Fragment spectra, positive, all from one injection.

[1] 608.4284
71.0855 5 C5H11+
72.0808 14 C4H10N+
85.1011 5 C6H13+
95.0854 8 C7H11+
109.1012 5 C8H13+
170.0576 25 C4H13NO4P+
439.3779 100 C27H51O4+ (loss of C4H12NO4P)
590.4768 7
608.4257 34 C31H63NO8P+ (precursor)
Identity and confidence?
Likely formula C31H62NO8P ([M+H]+, ion C31H63NO8P+). Class: Glycerophospholipids.
Candidates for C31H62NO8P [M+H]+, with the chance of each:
- CCCCCCCCCCCC(=O)OCC(COP(=O)(O)OCCN(C)C)OC(=O)CCCCCCCCCCC: 0.30
- not listed: 0.70

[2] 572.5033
67.0543 2 C5H7+
81.0699 7 C6H9+
82.0651 9 C5H8N+
83.0855 2 C6H11+
91.0542 2 C7H7+
93.0699 4 C7H9+
94.0651 13 C6H8N+
95.0855 5 C7H11+
105.0698 2 C8H9+
109.0648 3 C7H9O+
145.1013 2 C11H13+
174.1276 2 C12H16N+
175.1482 2 C13H19+
179.1431 8 C12H19O+
253.1952 3 C19H25+
259.2054 2 C18H27O+
270.2218 3 C19H28N+
271.2055 7 C19H27O+
276.2322 4 C18H30NO+
284.2949 7 C18H38NO+
288.2322 20 C19H30NO+
289.2146 4
306.2428 9 C19H32NO2+
376.3574 2 C25H46NO+ (loss of C12H20O2)
536.4834 2 C37H62NO+ (loss of 2 H2O)
542.4933 2 C36H64NO2+ (loss of CH2O)
554.4930 21 C37H64NO2+ (loss of H2O)
572.5039 100 C37H66NO3+ (precursor)
What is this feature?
Ion formula probably C37H66NO3+.

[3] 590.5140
81.0698 5 C6H9+
82.0651 6 C5H8N+
94.0651 10 C6H8N+
95.0855 4
179.1429 5 C12H19O+
271.2054 5 C19H27O+
284.2948 6 C18H38NO+
288.2320 16 C19H30NO+
306.2427 5 C19H32NO2+
554.4927 16 C37H64NO2+ (loss of 2 H2O)
572.5033 100 C37H66NO3+ (loss of H2O)
573.5073 7
Annotation?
Composition C37H68NO4+; not identified further.

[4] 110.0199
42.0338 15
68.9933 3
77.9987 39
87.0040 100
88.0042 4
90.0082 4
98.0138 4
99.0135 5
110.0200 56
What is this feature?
Unassigned.

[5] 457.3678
95.0856 12 C7H11+
109.1012 24 C8H13+
421.3466 18 C30H45O+ (loss of 2 H2O)
439.3571 38 C30H47O2+ (loss of H2O)
457.3680 100 C30H49O3+ (precursor)
Annotation?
Composition C30H49O3+; not identified further.
Candidates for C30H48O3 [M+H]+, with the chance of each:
- Lucidadiol, CC(=CCCC(C)C1CCC2(C)C3=C(CCC12C)C1(C)CCC(O)C(C)(C)C1CC3=O)CO: 0.11
- CC(C)=CCCC(C)(O)C1CCC2(C)C3CC=C4C(CCC(O)C4(C)C)C3(C)C(=O)CC12C: 0.06
- not listed: 0.83

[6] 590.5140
81.0699 7 C6H9+
82.0651 9 C5H8N+
94.0651 13 C6H8N+
179.1429 5 C12H19O+
271.2057 7 C19H27O+
284.2949 7 C18H38NO+
288.2322 19 C19H30NO+
306.2430 8 C19H32NO2+
554.4929 21 C37H64NO2+ (loss of 2 H2O)
572.5034 100 C37H66NO3+ (loss of H2O)
573.5068 8
Best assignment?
Composition C37H68NO4+; not identified further.

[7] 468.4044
94.0651 8 C6H8N+
126.0914 9 C7H12NO+
138.0914 54 C8H12NO+
156.1020 10 C8H14NO2+
450.3940 100 C28H52NO3+ (loss of H2O)
468.4067 13 C28H54NO4+ (precursor)
Which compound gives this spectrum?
Ion formula probably C28H54NO4+.

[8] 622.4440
86.0964 7 C5H12N+
124.9998 3
184.0733 100 C5H15NO4P+
422.3635 2
604.4921 7
622.4425 67 C32H65NO8P+ (precursor)
What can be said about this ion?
phosphatidylcholine; PC 24:0; C32H64NO8P; [M+H]+. Only the total of carbons and double bonds is known.

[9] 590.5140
81.0699 7 C6H9+
82.0651 11 C5H8N+
94.0651 13 C6H8N+
95.0855 5 C7H11+
174.1278 5 C12H16N+
179.1431 6 C12H19O+
271.2056 7 C19H27O+
284.2950 7 C18H38NO+
288.2323 20 C19H30NO+
306.2428 7 C19H32NO2+
554.4926 20 C37H64NO2+ (loss of 2 H2O)
572.5035 100 C37H66NO3+ (loss of H2O)
573.5062 6
590.5109 8 C37H68NO4+ (precursor)
What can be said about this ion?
Composition C37H68NO4+; not identified further.

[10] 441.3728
81.0699 100 C6H9+
95.0855 94 C7H11+
107.0855 75 C8H11+
109.1012 79 C8H13+
441.3733 80 C30H49O2+ (precursor)
Identity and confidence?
Composition C30H49O2+; not identified further.

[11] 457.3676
67.0543 53 C5H7+
69.0699 53 C5H9+
81.0698 87 C6H9+
93.0698 55 C7H9+
95.0854 70 C7H11+
105.0698 40 C8H9+
107.0854 64 C8H11+
109.1011 100 C8H13+
119.0856 41 C9H11+
121.1012 47 C9H13+
133.1012 39 C10H13+
439.3575 39 C30H47O2+ (loss of H2O)
457.3677 43 C30H49O3+ (precursor)
What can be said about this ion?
Composition C30H49O3+; not identified further.

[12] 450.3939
50.0440 5
81.0699 2
82.0651 7 C5H8N+
83.0855 2
93.0698 2
94.0651 13 C6H8N+
98.0964 3 C6H12N+
108.0809 1
120.0808 3 C8H10N+
126.0914 13 C7H12NO+
138.0914 71 C8H12NO+
156.1019 12 C8H14NO2+
312.3261 1
420.3833 2
432.3835 4 C28H50NO2+ (loss of H2O)
450.3942 100 C28H52NO3+ (precursor)
Which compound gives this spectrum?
Composition C28H52NO3+; not identified further. This ion alone may not settle the call.

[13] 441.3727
69.0698 62 C5H9+
81.0699 100 C6H9+
95.0855 85 C7H11+
107.0855 86 C8H11+
109.1011 82 C8H13+
441.3734 76 C30H49O2+ (precursor)
What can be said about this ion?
Composition C30H49O2+; not identified further.

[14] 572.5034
67.0542 2 C5H7+
81.0698 7 C6H9+
82.0651 8 C5H8N+
91.0541 2 C7H7+
93.0698 3 C7H9+
94.0650 12 C6H8N+
95.0854 4 C7H11+
105.0698 2 C8H9+
109.0647 3 C7H9O+
112.0756 1 C6H10NO+
119.0854 1 C9H11+
151.1482 1 C11H19+
174.1276 2 C12H16N+
175.1482 2 C13H19+
179.1429 6 C12H19O+
253.1950 2 C19H25+
270.2217 2 C19H28N+
271.2054 6 C19H27O+
276.2321 3 C18H30NO+
284.2946 6 C18H38NO+
288.2321 17 C19H30NO+
289.2143 3
306.2426 8 C19H32NO2+
376.3568 2 C25H46NO+ (loss of C12H20O2)
536.4827 2 C37H62NO+ (loss of 2 H2O)
542.4929 2 C36H64NO2+ (loss of CH2O)
554.4927 18 C37H64NO2+ (loss of H2O)
572.5035 100 C37H66NO3+ (precursor)
Best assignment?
Ion formula probably C37H66NO3+.

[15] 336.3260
55.0542 82 C4H7+
57.0699 33 C4H9+
67.0542 56 C5H7+
69.0699 100 C5H9+
81.0699 85 C6H9+
83.0855 64 C6H11+
95.0855 86 C7H11+
97.1011 42 C7H13+
109.1012 43 C8H13+
301.2892 34 C22H37+ (loss of H2O + NH3)
319.2995 90 C22H39O+ (loss of NH3)
336.3259 90 C22H42NO+ (precursor)
Identity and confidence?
Composition C22H42NO+; not identified further.

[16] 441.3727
69.0699 67 C5H9+
81.0699 100 C6H9+
95.0855 70 C7H11+
107.0856 57 C8H11+
109.1012 60 C8H13+
Which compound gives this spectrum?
Composition C30H49O2+; not identified further.

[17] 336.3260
55.0542 71 C4H7+
67.0542 54 C5H7+
69.0699 100 C5H9+
81.0699 70 C6H9+
83.0855 65 C6H11+
95.0855 80 C7H11+
319.2993 85 C22H39O+ (loss of NH3)
336.3259 88 C22H42NO+ (precursor)
Identity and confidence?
Composition C22H42NO+; not identified further.

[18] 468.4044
94.0651 12 C6H8N+
126.0914 12 C7H12NO+
138.0914 65 C8H12NO+
156.1020 11 C8H14NO2+
450.3941 100 C28H52NO3+ (loss of H2O)
468.4056 12 C28H54NO4+ (precursor)
Which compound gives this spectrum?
Ion formula probably C28H54NO4+.

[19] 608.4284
71.0856 5 C5H11+
72.0808 12 C4H10N+
95.0855 9 C7H11+
109.1012 5 C8H13+
170.0577 27 C4H13NO4P+
439.3781 100 C27H51O4+ (loss of C4H12NO4P)
590.4788 12
608.4245 39 C31H63NO8P+ (precursor)
Best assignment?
Likely formula C31H62NO8P ([M+H]+, ion C31H63NO8P+).
Candidates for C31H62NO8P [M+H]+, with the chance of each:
- CCCCCCCCCCCC(=O)OCC(COP(=O)(O)OCCN(C)C)OC(=O)CCCCCCCCCCC: 0.30
- not listed: 0.70

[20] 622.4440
82.0654 4
86.0963 8 C5H12N+
94.0651 6 C6H8N+
184.0733 100 C5H15NO4P+
206.1173 5 C12H16NO2+
284.2943 4
302.2120 4
320.2216 4
490.3884 10 C30H52NO4+ (loss of C2H13O4P)
568.4720 5
586.4823 16
604.4932 38
622.4384 68 C32H65NO8P+ (precursor)
Annotation?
PC 24:0, C32H64NO8P, [M+H]+; phosphatidylcholine by its class-specific fragments. Sum composition; the individual chains are not resolved.

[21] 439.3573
81.0699 9 C6H9+
95.0856 9 C7H11+
109.1013 18 C8H13+
421.3468 21 C30H45O+ (loss of H2O)
439.3584 100 C30H47O2+ (precursor)
Identity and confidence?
Composition C30H47O2+; not identified further.

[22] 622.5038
94.0652 22 C6H8N+
138.0915 55 C8H12NO+
422.3630 74 C26H48NO3+
586.4837 20 C37H64NO4+ (loss of 2 H2O)
604.4934 100 C37H66NO5+ (loss of H2O)
Best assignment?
Composition C37H68NO6+; not identified further.
